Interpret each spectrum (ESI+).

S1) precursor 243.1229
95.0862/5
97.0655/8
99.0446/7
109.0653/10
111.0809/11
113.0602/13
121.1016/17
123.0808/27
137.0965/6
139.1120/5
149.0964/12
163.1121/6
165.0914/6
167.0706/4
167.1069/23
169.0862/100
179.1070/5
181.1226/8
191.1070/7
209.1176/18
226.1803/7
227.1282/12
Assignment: Ion formula C12H19O5+; adduct and structure open. Confidence 0.96. Retention 11.5 min.
Peak assignments: 181.1226 C11H17O2+ loss of CH2O3; 179.1070 C11H15O2+ loss of CH2O2 + H2O; 169.0862 C9H13O3+ loss of C3H6O2; 167.1069 C10H15O2+ loss of C2H4O3; 167.0706 C9H11O3+ loss of C3H8O2; 165.0914 C10H13O2+ loss of C2H6O3; 163.1121 C11H15O+ loss of CH4O4; 149.0964 C10H13O+ loss of C2H6O4; 139.1120 C9H15O+; 137.0965 C9H13O+; 123.0808 C8H11O+; 121.1016 C9H13+; 113.0602 C6H9O2+; 111.0809 C7H11O+; 109.0653 C7H9O+; 99.0446 C5H7O2+; 97.0655 C6H9O+; 95.0862 C7H11+

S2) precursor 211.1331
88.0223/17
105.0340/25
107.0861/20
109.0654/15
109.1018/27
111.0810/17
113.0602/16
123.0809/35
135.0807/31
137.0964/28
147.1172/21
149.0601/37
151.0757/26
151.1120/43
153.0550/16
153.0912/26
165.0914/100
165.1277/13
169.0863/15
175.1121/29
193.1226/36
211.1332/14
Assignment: Ion formula C12H19O3+; adduct and structure open. Confidence 1.00. Retention 11.5 min.
Peak assignments: 211.1332 C12H19O3+ precursor; 193.1226 C12H17O2+ loss of H2O; 175.1121 C12H15O+ loss of 2 H2O; 169.0863 C9H13O3+ loss of C3H6; 165.1277 C11H17O+ loss of CH2O2; 165.0914 C10H13O2+ loss of C2H6O; 153.0912 C9H13O2+ loss of C3H6O; 153.0550 C8H9O3+ loss of C4H10; 151.1120 C10H15O+ loss of C2H4O2; 151.0757 C9H11O2+ loss of C3H8O; 149.0601 C9H9O2+ loss of C3H10O; 147.1172 C11H15+ loss of CH2O2 + H2O; 137.0964 C9H13O+ loss of C3H6O2; 135.0807 C9H11O+ loss of C3H8O2; 123.0809 C8H11O+ loss of C4H8O2; 113.0602 C6H9O2+ loss of C6H10O; 111.0810 C7H11O+; 109.1018 C8H13+; 109.0654 C7H9O+; 107.0861 C8H11+; 105.0340 C7H5O+

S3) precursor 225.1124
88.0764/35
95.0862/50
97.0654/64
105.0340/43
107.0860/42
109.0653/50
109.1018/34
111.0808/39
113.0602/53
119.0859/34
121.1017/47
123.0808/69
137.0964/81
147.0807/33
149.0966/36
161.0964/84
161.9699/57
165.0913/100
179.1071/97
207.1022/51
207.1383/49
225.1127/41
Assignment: Ion formula C12H17O4+; adduct and structure open. Confidence 1.00. Retention 11.5 min.
Peak assignments: 225.1127 C12H17O4+ precursor; 207.1022 C12H15O3+ loss of H2O; 179.1071 C11H15O2+ loss of CH2O2; 165.0913 C10H13O2+ loss of C2H4O2; 161.0964 C11H13O+ loss of CH2O2 + H2O; 149.0966 C10H13O+ loss of C2H4O3; 147.0807 C10H11O+ loss of C2H6O3; 137.0964 C9H13O+ loss of C3H4O3; 123.0808 C8H11O+; 121.1017 C9H13+; 119.0859 C9H11+; 113.0602 C6H9O2+; 111.0808 C7H11O+; 109.1018 C8H13+; 109.0653 C7H9O+; 107.0860 C8H11+; 105.0340 C7H5O+; 97.0654 C6H9O+; 95.0862 C7H11+

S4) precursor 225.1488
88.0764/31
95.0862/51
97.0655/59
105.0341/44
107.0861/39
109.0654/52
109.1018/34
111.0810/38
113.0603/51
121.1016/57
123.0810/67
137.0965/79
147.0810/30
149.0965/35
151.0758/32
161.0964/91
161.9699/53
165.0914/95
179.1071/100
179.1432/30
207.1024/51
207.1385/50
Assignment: Ion formula C13H21O3+; adduct and structure open. Confidence 1.00. Retention 11.5 min.
Peak assignments: 207.1385 C13H19O2+ loss of H2O; 179.1432 C12H19O+ loss of CH2O2; 179.1071 C11H15O2+ loss of C2H6O; 165.0914 C10H13O2+ loss of C3H8O; 161.0964 C11H13O+ loss of C2H8O2; 151.0758 C9H11O2+ loss of C4H10O; 149.0965 C10H13O+ loss of C3H8O2; 147.0810 C10H11O+ loss of C3H10O2; 137.0965 C9H13O+ loss of C4H8O2; 123.0810 C8H11O+; 121.1016 C9H13+; 113.0603 C6H9O2+; 111.0810 C7H11O+; 109.1018 C8H13+; 109.0654 C7H9O+; 107.0861 C8H11+; 105.0341 C7H5O+; 97.0655 C6H9O+; 95.0862 C7H11+

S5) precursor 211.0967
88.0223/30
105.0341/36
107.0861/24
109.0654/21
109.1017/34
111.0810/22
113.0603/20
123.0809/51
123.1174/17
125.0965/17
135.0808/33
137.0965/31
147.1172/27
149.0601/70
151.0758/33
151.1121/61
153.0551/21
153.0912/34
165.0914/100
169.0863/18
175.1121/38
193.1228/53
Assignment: Ion formula C11H15O4+; adduct and structure open. Confidence 1.00. Retention 11.6 min.
Peak assignments: 169.0863 C9H13O3+ loss of C2H2O; 165.0914 C10H13O2+ loss of CH2O2; 153.0912 C9H13O2+ loss of C2H2O2; 153.0551 C8H9O3+ loss of C3H6O; 151.0758 C9H11O2+ loss of C2H4O2; 149.0601 C9H9O2+ loss of C2H6O2; 137.0965 C9H13O+ loss of C2H2O3; 135.0808 C9H11O+ loss of C2H4O3; 125.0965 C8H13O+ loss of C3H2O3; 123.1174 C9H15+ loss of C2O4; 123.0809 C8H11O+ loss of C3H4O3; 113.0603 C6H9O2+ loss of C5H6O2; 111.0810 C7H11O+; 109.1017 C8H13+; 109.0654 C7H9O+; 107.0861 C8H11+; 105.0341 C7H5O+

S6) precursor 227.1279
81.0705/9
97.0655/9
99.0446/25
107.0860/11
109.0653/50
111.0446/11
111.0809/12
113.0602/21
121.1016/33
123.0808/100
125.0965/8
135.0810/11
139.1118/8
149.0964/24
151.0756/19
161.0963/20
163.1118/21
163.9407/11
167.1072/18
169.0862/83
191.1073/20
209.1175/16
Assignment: C12H19O4+; most likely C12H18O4 as [M+H]+. No structure assigned. Confidence 0.83. Retention 11.6 min.
Peak assignments: 209.1175 C12H17O3+ loss of H2O; 191.1073 C12H15O2+ loss of 2 H2O; 169.0862 C9H13O3+ loss of C3H6O; 167.1072 C10H15O2+ loss of C2H4O2; 163.1118 C11H15O+ loss of CH2O2 + H2O; 161.0963 C11H13O+ loss of CH6O3; 151.0756 C9H11O2+ loss of C3H8O2; 149.0964 C10H13O+ loss of C2H6O3; 139.1118 C9H15O+ loss of C3H4O3; 135.0810 C9H11O+ loss of C3H8O3; 125.0965 C8H13O+; 123.0808 C8H11O+; 121.1016 C9H13+; 113.0602 C6H9O2+; 111.0809 C7H11O+; 111.0446 C6H7O2+; 109.0653 C7H9O+; 107.0860 C8H11+; 99.0446 C5H7O2+; 97.0655 C6H9O+; 81.0705 C6H9+

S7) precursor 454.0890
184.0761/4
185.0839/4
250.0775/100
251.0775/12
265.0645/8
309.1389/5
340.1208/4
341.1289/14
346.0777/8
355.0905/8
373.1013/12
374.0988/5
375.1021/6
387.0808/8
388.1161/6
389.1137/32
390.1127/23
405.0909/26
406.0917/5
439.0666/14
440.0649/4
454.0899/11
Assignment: Unassigned. Retention 11.6 min.

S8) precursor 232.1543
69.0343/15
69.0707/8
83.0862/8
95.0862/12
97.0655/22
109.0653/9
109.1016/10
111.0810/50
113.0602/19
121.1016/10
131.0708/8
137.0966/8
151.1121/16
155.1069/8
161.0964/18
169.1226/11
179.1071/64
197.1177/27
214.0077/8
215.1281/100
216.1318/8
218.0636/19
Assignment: Ion formula C11H22NO4+; adduct and structure open. Confidence 1.00. Retention 11.6 min.
Peak assignments: 215.1281 C11H19O4+ loss of NH3; 197.1177 C11H17O3+ loss of H2O + NH3; 179.1071 C11H15O2+ loss of 2 H2O + NH3; 169.1226 C10H17O2+ loss of CH5NO2; 161.0964 C11H13O+ loss of H9NO3; 155.1069 C9H15O2+ loss of C2H7NO2; 151.1121 C10H15O+ loss of CH7NO3; 137.0966 C9H13O+ loss of C2H9NO3; 131.0708 C6H11O3+; 121.1016 C9H13+; 113.0602 C6H9O2+; 111.0810 C7H11O+; 109.1016 C8H13+; 109.0653 C7H9O+; 97.0655 C6H9O+; 95.0862 C7H11+; 83.0862 C6H11+; 69.0707 C5H9+; 69.0343 C4H5O+

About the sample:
Source given for the study: environmental samples
Sample metadata: method: amino acid targeted analysis; material: fracking fluid
Dataset: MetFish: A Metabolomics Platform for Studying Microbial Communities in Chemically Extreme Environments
